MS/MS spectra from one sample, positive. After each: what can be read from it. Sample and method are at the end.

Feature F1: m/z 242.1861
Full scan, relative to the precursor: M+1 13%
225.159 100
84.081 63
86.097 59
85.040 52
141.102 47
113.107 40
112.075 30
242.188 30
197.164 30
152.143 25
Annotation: Fragment formulas: 225.159 C12H21N2O2+, 86.097 C5H12N+, 84.081 C5H10N+. Likely formula C12H23N3O2 ([M+H]+, ion C12H24N3O2+). Retention 18.8 min. Energy setting: 50.
Possible structures for C12H23N3O2 [M+H]+ (probability): 3-(4-aminobutyl)-6-(2-methylpropyl)piperazine-2,5-dione, CC(C)CC1NC(=O)C(CCCCN)NC1=O 0.34 | 3-(4-aminobutyl)-6-[(2S)-butan-2-yl]piperazine-2,5-dione, CCC(C)C1NC(=O)C(CCCCN)NC1=O (in silico) 0.12 | not listed 0.54

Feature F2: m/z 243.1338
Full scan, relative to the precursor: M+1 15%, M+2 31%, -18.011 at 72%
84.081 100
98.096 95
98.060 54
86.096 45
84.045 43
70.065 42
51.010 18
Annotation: Peaks explained: 98.096 C6H12N+, 98.060 C5H8NO+, 86.096 C5H12N+, 84.081 C5H10N+. Ion formula C11H19N2O4+; adduct and structure open. Retention 18.8 min. Energy setting: 50.

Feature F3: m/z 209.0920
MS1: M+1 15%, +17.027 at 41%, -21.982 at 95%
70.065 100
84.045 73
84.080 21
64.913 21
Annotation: Peaks explained: 84.045 C4H6NO+, 70.065 C4H8N+. Ion formula C10H13N2O3+; adduct and structure open. Class: Carboxylic acids and derivatives. Retention 18.8 min. Energy setting: 50.
Possible structures for C10H14N2O4 [M+H-H2O]+ (probability): PyroGlu-Pro, O=C1CCC(C(=O)N2CCCC2C(=O)O)N1 0.10 | not listed 0.90

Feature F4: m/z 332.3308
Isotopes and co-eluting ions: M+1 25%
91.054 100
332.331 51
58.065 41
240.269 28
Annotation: Fragment formulas: 240.269 C16H34N+, 91.054 C7H7+, 58.065 C3H8N+. Benzyl-dimethyl-tetradecylammonium, CCCCCCCCCCCCCC[N+](C)(C)Cc1ccccc1 or a close isomer (C23H42N, [M]+). Class: Benzene and substituted derivatives. Retention 18.8 min. Energy setting: 50.
Possible structures for C23H42N [M]+ (probability): Benzyl-dimethyl-tetradecylammonium, CCCCCCCCCCCCCC[N+](C)(C)Cc1ccccc1 0.97 | not listed 0.03

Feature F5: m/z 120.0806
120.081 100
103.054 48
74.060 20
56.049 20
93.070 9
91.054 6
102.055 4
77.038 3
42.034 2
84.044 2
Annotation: Fragment formulas: 103.054 C8H7+, 93.070 C7H9+, 91.054 C7H7+, 56.049 C3H6N+. Ion formula C8H10N+; adduct and structure open. May be an in-source fragment. Retention 18.9 min. Energy setting: 50.

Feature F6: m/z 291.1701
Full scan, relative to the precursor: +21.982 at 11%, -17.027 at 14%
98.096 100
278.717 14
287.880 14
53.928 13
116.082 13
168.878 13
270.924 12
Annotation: Likely formula C16H22N2O3 ([M+H]+, ion C16H23N2O3+). Retention 18.9 min. Energy setting: 50.
Possible structures for C16H22N2O3 [M+H]+ (probability): ethyl piperidinoacetylaminobenzoate, CCOC(=O)c1ccc(NC(=O)CN2CCCCC2)cc1 0.49 | not listed 0.51

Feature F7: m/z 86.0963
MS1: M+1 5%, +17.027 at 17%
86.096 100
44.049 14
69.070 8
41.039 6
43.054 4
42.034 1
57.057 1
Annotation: Assigned ions: 69.070 C5H9+, 44.049 C2H6N+, 41.039 C3H5+. Ion formula C5H12N+; adduct and structure open. May be an in-source fragment. Retention 18.9 min. Energy setting: 50.

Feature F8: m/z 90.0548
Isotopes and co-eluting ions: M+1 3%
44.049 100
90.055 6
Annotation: Ion formula C3H8NO2+; adduct and structure open. Retention 18.9 min. Energy setting: 50.
Possible structures for C3H7NO2 [M+H]+ (probability): Alanine, CC(N)C(=O)O 0.34 | not listed 0.66

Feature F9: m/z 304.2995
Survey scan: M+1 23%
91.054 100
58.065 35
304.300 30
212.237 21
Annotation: Assigned ions: 212.237 C14H30N+, 91.054 C7H7+, 58.065 C3H8N+. Benzododecinium, CCCCCCCCCCCC[N+](C)(C)Cc1ccccc1 or a close isomer (C21H38N, [M]+). Class: Benzene and substituted derivatives. Retention 18.9 min. Energy setting: 50.
Possible structures for C21H38N [M]+ (probability): Benzododecinium, CCCCCCCCCCCC[N+](C)(C)Cc1ccccc1 0.97 | not listed 0.03

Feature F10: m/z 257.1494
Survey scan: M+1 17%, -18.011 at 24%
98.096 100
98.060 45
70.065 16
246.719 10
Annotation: Ion formula C12H21N2O4+; adduct and structure open. Retention 18.9 min. Energy setting: 50.

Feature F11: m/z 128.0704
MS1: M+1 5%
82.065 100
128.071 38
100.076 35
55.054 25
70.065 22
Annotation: Ion formula C6H10NO2+; adduct and structure open. Retention 18.9 min. Energy setting: 50.
Possible structures (probability): O=C(O)C1=NCCCC1 as [M+H]+ 0.31 | Isoguvacine, O=C(O)C1=CCNCC1 as [M+H]+ 0.07 | O=C(O)C1CCC(O)CN1 as [M+H-H2O]+ 0.04 | 4-Methylene-proline, C=C1CNC(C(=O)O)C1 as [M+H]+ 0.04 | not listed 0.54

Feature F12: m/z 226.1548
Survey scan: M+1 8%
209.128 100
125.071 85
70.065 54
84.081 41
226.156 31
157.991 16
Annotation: Fragments: 209.128 C11H17N2O2+, 125.071 C6H9N2O+, 70.065 C4H8N+. Likely formula C11H19N3O2 ([M+H]+, ion C11H20N3O2+). Retention 18.9 min. Energy setting: 50.
Possible structures for C11H19N3O2 [M+H]+ (probability): NCCCCC1NC(=O)C2CCCN2C1=O 0.30 | not listed 0.70

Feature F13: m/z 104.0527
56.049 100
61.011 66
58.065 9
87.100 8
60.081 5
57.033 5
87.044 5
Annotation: Fragment formulas: 61.011 C2H5S+, 56.049 C3H6N+. Ion formula C4H10NS+; adduct and structure open. May be an in-source fragment. Retention 18.9 min. Energy setting: 50.

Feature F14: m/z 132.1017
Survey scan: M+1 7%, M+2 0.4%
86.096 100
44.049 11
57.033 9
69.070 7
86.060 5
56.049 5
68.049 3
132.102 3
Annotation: Neutral losses: CH2O2 (formic acid (or H2O + CO)) to 86.096, C4H8O2 (C4H8O2) to 44.049. Diagnostic: 86.096 leucine/isoleucine immonium. Formula C6H13NO2, ion [M+H]+. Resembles Leucine (CC(C)CC(N)C(=O)O) but not peak for peak; possibly an isomer. The spectrum does not separate it from Norleucine (CCCCC(N)C(=O)O). Retention 18.9 min. Energy setting: 50.

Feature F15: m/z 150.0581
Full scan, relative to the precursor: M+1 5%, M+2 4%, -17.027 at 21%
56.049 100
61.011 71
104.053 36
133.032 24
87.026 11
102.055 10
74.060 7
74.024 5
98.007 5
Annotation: Fragment formulas: 133.032 C5H9O2S+, 104.053 C4H10NS+, 102.055 C4H8NO2+, 87.026 C4H7S+, 61.011 C2H5S+, 56.049 C3H6N+. Methionine, C5H11NO2S, [M+H]+, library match (level 2). SMILES CSCCC(N)C(=O)O Regioisomers cannot be ruled out by MS2. Retention 18.9 min. Energy setting: 50.

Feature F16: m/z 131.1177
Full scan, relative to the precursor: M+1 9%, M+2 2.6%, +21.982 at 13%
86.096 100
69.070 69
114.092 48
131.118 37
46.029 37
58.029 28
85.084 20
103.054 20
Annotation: Peaks explained: 114.092 C6H12NO+, 86.096 C5H12N+, 69.070 C5H9+, 58.029 C2H4NO+, 46.029 CH4NO+. Likely formula C6H14N2O ([M+H]+, ion C6H15N2O+). Class: Carboxylic acids and derivatives. Retention 18.9 min. Energy setting: 50.
Possible structures for C6H14N2O [M+H]+ (probability): N-(5-aminopentyl)formamide, NCCCCCNC=O 0.45 | not listed 0.55

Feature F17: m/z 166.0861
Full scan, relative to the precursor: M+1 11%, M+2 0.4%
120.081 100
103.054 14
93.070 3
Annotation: Neutral losses: CH2O2 (formic acid (or H2O + CO)) to 120.081. Diagnostic: 120.081 phenylalanine immonium. Putatively Phenylalanine (C9H11NO2, [M+H]+): C(N)(Cc1ccccc1)C(=O)O. Retention 18.9 min. Energy setting: 50.

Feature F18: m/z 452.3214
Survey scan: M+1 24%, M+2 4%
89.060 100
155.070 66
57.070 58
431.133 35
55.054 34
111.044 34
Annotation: Fragment formulas: 155.070 C8H11O3+, 89.060 C4H9O2+, 57.070 C4H9+. Bis[2-(2-butoxyethoxy)ethyl] hexandioate, CCCCOCCOCCOC(=O)CCCCC(=O)OCCOCCOCCCC or a close isomer (C22H42O8, [M+NH4]+). Retention 18.9 min. Energy setting: 50.
Possible structures for C22H42O8 [M+NH4]+ (probability): Bis[2-(2-butoxyethoxy)ethyl] hexandioate, CCCCOCCOCCOC(=O)CCCCC(=O)OCCOCCOCCCC 0.45 | not listed 0.55

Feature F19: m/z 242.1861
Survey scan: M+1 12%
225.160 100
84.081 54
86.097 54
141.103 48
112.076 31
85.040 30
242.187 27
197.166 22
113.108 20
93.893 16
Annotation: Fragments: 225.160 C12H21N2O2+, 141.103 C7H13N2O+, 112.076 C6H10NO+, 86.097 C5H12N+, 85.040 C3H5N2O+, 84.081 C5H10N+. Likely formula C12H23N3O2 ([M+H]+, ion C12H24N3O2+). Retention 18.9 min. Energy setting: 50.
Possible structures for C12H23N3O2 [M+H]+ (probability): 3-(4-aminobutyl)-6-(2-methylpropyl)piperazine-2,5-dione, CC(C)CC1NC(=O)C(CCCCN)NC1=O 0.34 | 3-(4-aminobutyl)-6-[(2S)-butan-2-yl]piperazine-2,5-dione, CCC(C)C1NC(=O)C(CCCCN)NC1=O (in silico) 0.12 | not listed 0.54

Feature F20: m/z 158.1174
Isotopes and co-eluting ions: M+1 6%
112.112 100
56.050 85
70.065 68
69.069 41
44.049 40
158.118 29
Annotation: Fragment formulas: 112.112 C7H14N+, 70.065 C4H8N+, 69.069 C5H9+, 56.050 C3H6N+, 44.049 C2H6N+. Likely formula C8H15NO2 ([M+H]+, ion C8H16NO2+). Class: Carboxylic acids and derivatives. Retention 18.9 min. Energy setting: 50.
Possible structures for C8H15NO2 [M+H]+ (probability): 2-(ethenylamino)-4-methylpentanoic acid, C=CNC(CC(C)C)C(=O)O 0.19 | 2-methyl-4-(2-methylpropyl)-1,3-oxazolidin-5-one, CC(C)CC1NC(C)OC1=O 0.09 | 2-(pentylideneamino)propanoic acid, CCCCC=NC(C)C(=O)O 0.06 | C=CNC(C(=O)O)C(C)CC (in silico) 0.05 | not listed 0.61

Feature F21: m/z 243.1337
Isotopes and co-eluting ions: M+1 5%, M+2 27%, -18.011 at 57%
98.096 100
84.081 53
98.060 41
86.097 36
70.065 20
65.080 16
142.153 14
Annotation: Main product ions: 98.096 C6H12N+, 98.060 C5H8NO+, 86.097 C5H12N+, 84.081 C5H10N+. Ion formula C11H19N2O4+; adduct and structure open. Retention 18.9 min. Energy setting: 50.

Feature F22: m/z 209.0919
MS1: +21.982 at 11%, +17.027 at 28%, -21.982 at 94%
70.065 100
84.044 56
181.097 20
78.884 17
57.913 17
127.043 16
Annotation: Assigned ions: 181.097 C9H13N2O2+, 84.044 C4H6NO+, 70.065 C4H8N+. Ion formula C10H13N2O3+; adduct and structure open. Class: Carboxylic acids and derivatives. Retention 18.9 min. Energy setting: 50.
Possible structures (probability): 1,7-diazatricyclo[7.3.0.03,7]dodecane-2,6,8-trione, O=C1C2CCC(=O)N2C(=O)C2CCCN12 as [M+H]+ 0.21 | Cyclo(Pro-Glu), O=C(O)CCC1NC(=O)C2CCCN2C1=O as [M+H-H2O]+ 0.10 | PyroGlu-Pro, O=C1CCC(C(=O)N2CCCC2C(=O)O)N1 as [M+H-H2O]+ 0.06 | not listed 0.63

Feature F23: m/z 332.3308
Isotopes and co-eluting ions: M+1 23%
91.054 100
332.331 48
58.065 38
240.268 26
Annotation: Ion formula C23H42N+; adduct and structure open. Class: Benzene and substituted derivatives. Retention 18.9 min. Energy setting: 50.

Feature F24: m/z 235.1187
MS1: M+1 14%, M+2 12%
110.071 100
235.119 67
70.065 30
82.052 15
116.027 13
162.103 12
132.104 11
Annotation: Assigned ions: 162.103 C9H12N3+, 110.071 C5H8N3+, 70.065 C4H8N+. Ion formula C11H15N4O2+; adduct and structure open. Retention 18.9 min. Energy setting: 50.

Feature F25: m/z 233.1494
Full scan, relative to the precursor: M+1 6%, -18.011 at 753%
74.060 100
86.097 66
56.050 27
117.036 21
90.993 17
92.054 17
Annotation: Fragment formulas: 86.097 C5H12N+, 74.060 C3H8NO+, 56.050 C3H6N+. Likely formula C10H20N2O4 ([M+H]+, ion C10H21N2O4+). Retention 18.9 min. Energy setting: 50.
Possible structures for C10H20N2O4 [M+H]+ (probability): Threonylleucine, CC(C)CC(NC(=O)C(N)C(C)O)C(=O)O 0.11 | Thr-Ile, CCC(C)C(NC(=O)C(N)C(C)O)C(=O)O 0.05 | not listed 0.84

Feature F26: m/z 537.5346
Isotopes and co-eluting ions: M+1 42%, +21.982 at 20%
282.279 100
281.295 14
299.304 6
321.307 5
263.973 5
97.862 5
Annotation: Fragment formulas: 282.279 C18H36NO+, 281.295 C18H37N2+. Likely formula C34H68N2O2 ([M+H]+, ion C34H69N2O2+). Retention 18.9 min. Energy setting: 50.
Possible structures for C34H68N2O2 [M+H]+ (probability): N-[2-(hexadecanoylamino)ethyl]hexadecanamide, CCCCCCCCCCCCCCCC(=O)NCCNC(=O)CCCCCCCCCCCCCCC 0.55 | 2-hexyl-N-[2-(2-hexyldecanoylamino)ethyl]decanamide, CCCCCCCCC(CCCCCC)C(=O)NCCNC(=O)C(CCCCCC)CCCCCCCC 0.04 | not listed 0.41

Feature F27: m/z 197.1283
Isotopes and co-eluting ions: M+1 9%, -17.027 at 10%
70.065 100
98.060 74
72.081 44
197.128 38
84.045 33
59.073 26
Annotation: Fragment formulas: 98.060 C5H8NO+, 84.045 C4H6NO+, 72.081 C4H10N+, 70.065 C4H8N+. Ion formula C10H17N2O2+; adduct and structure open. Retention 18.9 min. Energy setting: 50.

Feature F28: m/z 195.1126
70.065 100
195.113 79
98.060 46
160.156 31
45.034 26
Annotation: Main product ions: 98.060 C5H8NO+, 70.065 C4H8N+, 45.034 C2H5O+. Likely formula C10H14N2O2 ([M+H]+, ion C10H15N2O2+). Retention 18.9 min. Energy setting: 50.
Possible structures for C10H14N2O2 [M+H]+ (probability): O=C1C2CCCN2C(=O)C2CCCN12 0.44 | CC1=CCN(N2CCC(C)C2=O)C1=O (in silico) 0.03 | not listed 0.53

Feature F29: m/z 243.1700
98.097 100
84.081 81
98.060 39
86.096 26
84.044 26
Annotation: Peaks explained: 98.097 C6H12N+, 98.060 C5H8NO+, 86.096 C5H12N+, 84.081 C5H10N+, 84.044 C4H6NO+. Ion formula C12H23N2O3+; adduct and structure open. Retention 18.9 min. Energy setting: 50.

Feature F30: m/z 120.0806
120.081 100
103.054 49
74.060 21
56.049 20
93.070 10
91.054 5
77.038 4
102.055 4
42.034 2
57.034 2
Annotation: Assigned ions: 103.054 C8H7+, 56.049 C3H6N+. Ion formula C8H10N+; adduct and structure open. May be an in-source fragment. Retention 18.9 min. Energy setting: 50.

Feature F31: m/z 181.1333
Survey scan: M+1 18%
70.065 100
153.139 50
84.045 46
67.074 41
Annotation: Fragment formulas: 153.139 C9H17N2+, 84.045 C4H6NO+, 70.065 C4H8N+. Ion formula C10H17N2O+; adduct and structure open. Retention 18.9 min. Energy setting: 50.

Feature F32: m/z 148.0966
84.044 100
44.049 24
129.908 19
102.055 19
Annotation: Fragment formulas: 102.055 C4H8NO2+, 84.044 C4H6NO+, 44.049 C2H6N+. Ion formula C6H14NO3+; adduct and structure open. Retention 19.0 min. Energy setting: 50.

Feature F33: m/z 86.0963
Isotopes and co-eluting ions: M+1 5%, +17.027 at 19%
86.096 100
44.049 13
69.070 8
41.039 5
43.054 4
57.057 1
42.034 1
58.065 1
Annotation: Ion formula C5H12N+; adduct and structure open. May be an in-source fragment. Retention 19.0 min. Energy setting: 50.

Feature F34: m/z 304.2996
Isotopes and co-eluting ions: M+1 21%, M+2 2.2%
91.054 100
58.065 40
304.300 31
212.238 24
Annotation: Benzododecinium, CCCCCCCCCCCC[N+](C)(C)Cc1ccccc1 or a close isomer (C21H38N, [M]+). Class: Benzene and substituted derivatives. Retention 19.0 min. Energy setting: 50.
Possible structures for C21H38N [M]+ (probability): Benzododecinium, CCCCCCCCCCCC[N+](C)(C)Cc1ccccc1 0.97 | not listed 0.03

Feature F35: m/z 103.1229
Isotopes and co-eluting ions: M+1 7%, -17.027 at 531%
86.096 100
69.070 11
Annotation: Best structure, with high confidence: Cadaverine, NCCCCCN (C5H14N2, [M+H]+). Class: Organonitrogen compounds. Retention 19.0 min. Energy setting: 50.
Possible structures for C5H14N2 [M+H]+ (probability): Cadaverine, NCCCCCN 0.91 | not listed 0.09

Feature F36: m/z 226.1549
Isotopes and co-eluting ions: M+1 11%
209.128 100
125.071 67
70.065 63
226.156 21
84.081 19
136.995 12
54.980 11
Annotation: Fragments: 209.128 C11H17N2O2+, 125.071 C6H9N2O+, 84.081 C5H10N+, 70.065 C4H8N+. Likely formula C11H19N3O2 ([M+H]+, ion C11H20N3O2+). Class: Carboxylic acids and derivatives. Retention 19.0 min. Energy setting: 50.
Possible structures for C11H19N3O2 [M+H]+ (probability): NCCCCC1NC(=O)C2CCCN2C1=O 0.30 | not listed 0.70

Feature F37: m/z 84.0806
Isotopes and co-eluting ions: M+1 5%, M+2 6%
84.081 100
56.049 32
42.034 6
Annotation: Peaks explained: 56.049 C3H6N+, 42.034 C2H4N+. Ion formula C5H10N+; adduct and structure open. Retention 19.0 min. Energy setting: 50.

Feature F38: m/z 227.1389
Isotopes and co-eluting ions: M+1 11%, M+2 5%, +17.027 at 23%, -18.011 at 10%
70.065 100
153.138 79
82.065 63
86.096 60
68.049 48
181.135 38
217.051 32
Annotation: Assigned ions: 153.138 C9H17N2+, 86.096 C5H12N+, 82.065 C5H8N+, 70.065 C4H8N+. Likely formula C11H18N2O3 ([M+H]+, ion C11H19N2O3+). Class: Carboxylic acids and derivatives. Retention 19.0 min. Energy setting: 50.

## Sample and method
Species: Escherichia coli
Mass spectrometer: Thermo Orbitrap Exploris 240
Material: culture supernatant
Strain: clinical isolate
Time: 4 h
Dose: 4x MIC
Title: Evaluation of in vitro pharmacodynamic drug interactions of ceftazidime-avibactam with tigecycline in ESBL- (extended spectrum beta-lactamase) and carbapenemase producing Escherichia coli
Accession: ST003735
